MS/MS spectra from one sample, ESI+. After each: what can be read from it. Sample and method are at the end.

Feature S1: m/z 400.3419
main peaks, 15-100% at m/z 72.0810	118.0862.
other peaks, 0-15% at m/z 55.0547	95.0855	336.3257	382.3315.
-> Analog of 3-hydroxyheptadecanoyl valine (CCCCCCCCCCCCCCC(O)CC(=O)NC(C(=O)O)C(C)C); mass difference +14.0157, +CH2. (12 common, 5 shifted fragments) Likely C23H45NO4, observed as [M+H]+. Reads as one more CH2 (methylated form or homolog). Observed at 405 s.
Annotated peaks: 55.0547 C4H7+; 72.0810 C4H10N+; 95.0855 C7H11+; 118.0862 C5H12NO2+; 336.3257 C22H42NO+ loss of CH2O2 + H2O; 382.3315 C23H44NO3+ loss of H2O

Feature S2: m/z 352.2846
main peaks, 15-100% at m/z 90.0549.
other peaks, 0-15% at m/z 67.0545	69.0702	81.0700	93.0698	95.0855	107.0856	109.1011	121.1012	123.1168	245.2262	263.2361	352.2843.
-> FA 18:2 amide of alanine, C21H37NO3, [M+H]+ (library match). Observed at 427 s.
Annotated peaks: 67.0545 C5H7+; 69.0702 C5H9+; 81.0700 C6H9+; 90.0549 C3H8NO2+; 93.0698 C7H9+; 95.0855 C7H11+; 107.0856 C8H11+; 109.1011 C8H13+; 121.1012 C9H13+; 123.1168 C9H15+; 245.2262 C18H29+; 263.2361 C18H31O+ loss of C3H7NO2; 352.2843 C21H38NO3+ precursor

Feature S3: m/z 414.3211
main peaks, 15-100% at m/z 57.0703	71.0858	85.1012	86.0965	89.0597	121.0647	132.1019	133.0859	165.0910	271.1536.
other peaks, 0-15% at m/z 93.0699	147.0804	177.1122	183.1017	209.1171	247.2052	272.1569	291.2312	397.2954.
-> Ion formula C23H44NO5+; adduct and structure open. Observed at 409 s.
Annotated peaks: 57.0703 C4H9+; 71.0858 C5H11+; 85.1012 C6H13+; 93.0699 C7H9+; 121.0647 C8H9O+; 147.0804 C10H11O+; 165.0910 C10H13O2+; 183.1017 C10H15O3+; 209.1171 C12H17O3+; 271.1536 C14H23O5+; 397.2954 C23H41O5+ loss of NH3

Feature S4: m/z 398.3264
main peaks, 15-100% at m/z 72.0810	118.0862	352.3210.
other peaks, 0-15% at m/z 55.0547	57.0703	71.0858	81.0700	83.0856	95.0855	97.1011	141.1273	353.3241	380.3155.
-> Level 3: related to FA 18:2 amide of norvaline, with +H2O (+18.0106 Da). (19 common, 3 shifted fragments) Ion formula C23H44NO4+. Probably water added: a hydrated form, or a less dehydrated ion of the same compound; the site is not known. The scaffold is a hypothesis. Observed at 414 s.
Annotated peaks: 55.0547 C4H7+; 57.0703 C4H9+; 71.0858 C5H11+; 72.0810 C4H10N+; 81.0700 C6H9+; 83.0856 C6H11+; 95.0855 C7H11+; 97.1011 C7H13+; 118.0862 C5H12NO2+; 141.1273 C9H17O+; 352.3210 C22H42NO2+ loss of CH2O2; 380.3155 C23H42NO3+ loss of H2O

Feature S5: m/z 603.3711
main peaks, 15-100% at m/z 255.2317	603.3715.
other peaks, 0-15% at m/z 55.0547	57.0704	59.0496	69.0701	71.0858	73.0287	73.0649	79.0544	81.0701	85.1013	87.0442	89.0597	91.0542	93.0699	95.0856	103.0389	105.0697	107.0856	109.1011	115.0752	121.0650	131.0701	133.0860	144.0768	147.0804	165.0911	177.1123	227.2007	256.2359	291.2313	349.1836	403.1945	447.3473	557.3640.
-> Ion C29H56NaO11+, likely [M+Na]+ of C29H56O11; structure open. This ion alone may not settle the call. Observed at 427 s.
Annotated peaks: 57.0704 C4H9+; 69.0701 C5H9+; 71.0858 C5H11+; 73.0287 C3H5O2+; 73.0649 C4H9O+; 79.0544 C6H7+; 81.0701 C6H9+; 85.1013 C6H13+; 87.0442 C4H7O2+; 89.0597 C4H9O2+; 93.0699 C7H9+; 95.0856 C7H11+; 103.0389 C4H7O3+; 107.0856 C8H11+; 109.1011 C8H13+; 115.0752 C6H11O2+; 121.0650 C8H9O+; 131.0701 C6H11O3+; 147.0804 C10H11O+; 177.1123 C8H17O4+; 227.2007 C14H27O2+; 255.2317 C16H31O2+; 291.2313 C19H31O2+; 349.1836 C14H30NaO8+; 403.1945 C17H32NaO9+; 447.3473 C28H47O4+; 557.3640 C28H54NaO9+ loss of CH2O2; 603.3715 C29H56NaO11+ precursor

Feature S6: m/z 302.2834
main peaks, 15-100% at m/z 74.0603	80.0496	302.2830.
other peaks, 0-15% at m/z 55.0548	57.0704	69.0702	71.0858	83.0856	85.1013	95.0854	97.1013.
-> Ion formula C21H36N+; adduct and structure open. Observed at 419 s.
Annotated peaks: 55.0548 C4H7+; 57.0704 C4H9+; 69.0702 C5H9+; 71.0858 C5H11+; 80.0496 C5H6N+; 83.0856 C6H11+; 97.1013 C7H13+; 302.2830 C21H36N+ precursor
Structure candidates for C21H36N [M]+, most likely first: 0.12 CCCCCCCCCCCCCCC=C[n+]1ccccc1 (in silico); 0.88 not listed

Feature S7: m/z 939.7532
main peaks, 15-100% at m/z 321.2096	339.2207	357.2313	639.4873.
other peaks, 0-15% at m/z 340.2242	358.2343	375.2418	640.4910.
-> No confident match or formula. Observed at 412 s.

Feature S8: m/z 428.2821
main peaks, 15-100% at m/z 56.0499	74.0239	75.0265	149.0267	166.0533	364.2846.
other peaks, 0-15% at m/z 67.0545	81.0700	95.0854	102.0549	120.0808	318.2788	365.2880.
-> Ion C23H42NO4S+, likely [M+H]+ of C23H41NO4S; structure open. Observed at 386 s.
Annotated peaks: 56.0499 C3H6N+; 74.0239 C2H4NO2+; 75.0265 C3H7S+; 81.0700 C6H9+; 102.0549 C4H8NO2+; 149.0267 C5H9O3S+; 166.0533 C5H12NO3S+; 318.2788 C21H36NO+; 364.2846 C22H38NO3+ loss of CH4OS

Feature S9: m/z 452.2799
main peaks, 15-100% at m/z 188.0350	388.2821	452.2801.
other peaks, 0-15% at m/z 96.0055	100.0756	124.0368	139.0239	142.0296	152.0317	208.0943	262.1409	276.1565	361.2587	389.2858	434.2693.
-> Ion C23H43NNaO4S+, likely [M+Na]+ of C23H43NO4S; structure open. Observed at 409 s.
Annotated peaks: 96.0055 C2H3NNaO2+; 100.0756 C5H10NO+; 124.0368 C4H7NNaO2+; 152.0317 C5H7NNaO3+; 208.0943 C9H15NNaO3+; 262.1409 C13H21NNaO3+; 276.1565 C14H23NNaO3+; 388.2821 C22H39NNaO3+ loss of CH4OS; 434.2693 C23H41NNaO3S+ loss of H2O; 452.2801 C23H43NNaO4S+ precursor

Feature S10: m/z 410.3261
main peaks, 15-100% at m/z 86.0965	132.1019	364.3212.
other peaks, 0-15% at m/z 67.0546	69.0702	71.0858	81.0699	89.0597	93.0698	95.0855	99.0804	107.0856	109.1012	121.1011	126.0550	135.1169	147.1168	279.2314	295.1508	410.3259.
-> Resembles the [M+H]+ spectrum of FA 16:2 amide of leucine (m/z 366.3003); the precursor differs by +C2H4O. 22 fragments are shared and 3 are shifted. Ion C24H44NO4+, neutral C24H43NO4. The scaffold is a hypothesis. Observed at 409 s.
Annotated peaks: 67.0546 C5H7+; 69.0702 C5H9+; 71.0858 C5H11+; 81.0699 C6H9+; 86.0965 C5H12N+; 93.0698 C7H9+; 95.0855 C7H11+; 99.0804 C6H11O+; 107.0856 C8H11+; 109.1012 C8H13+; 121.1011 C9H13+; 132.1019 C6H14NO2+; 135.1169 C10H15+; 147.1168 C11H15+; 279.2314 C18H31O2+; 364.3212 C23H42NO2+ loss of CH2O2; 410.3259 C24H44NO4+ precursor

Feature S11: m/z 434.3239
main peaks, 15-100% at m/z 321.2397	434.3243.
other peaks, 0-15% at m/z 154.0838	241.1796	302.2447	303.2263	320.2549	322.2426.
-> Ion C24H45NNaO4+, likely [M+Na]+ of C24H45NO4; structure open. Likely class: Carboxylic acids and derivatives. Observed at 427 s.
Annotated peaks: 154.0838 C6H13NNaO2+; 302.2447 C18H33NNaO+; 321.2397 C18H34NaO3+; 434.3243 C24H45NNaO4+ precursor

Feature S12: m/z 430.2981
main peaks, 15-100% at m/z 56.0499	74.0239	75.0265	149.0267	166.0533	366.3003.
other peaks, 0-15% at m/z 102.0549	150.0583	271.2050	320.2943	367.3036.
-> Ion C23H44NO4S+, likely [M+H]+ of C23H43NO4S; structure open. Observed at 410 s.
Annotated peaks: 56.0499 C3H6N+; 74.0239 C2H4NO2+; 75.0265 C3H7S+; 102.0549 C4H8NO2+; 149.0267 C5H9O3S+; 150.0583 C5H12NO2S+; 166.0533 C5H12NO3S+; 320.2943 C21H38NO+; 366.3003 C22H40NO3+ loss of CH4OS

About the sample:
Sample origin: Homo sapiens
Instrument: Q Exactive
Study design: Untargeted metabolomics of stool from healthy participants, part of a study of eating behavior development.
Material: stool
Clinical group: healthy
Extract: ethanol-water (9:1)
Method: C18 RP-UHPLC, Q Exactive, positive mode
Data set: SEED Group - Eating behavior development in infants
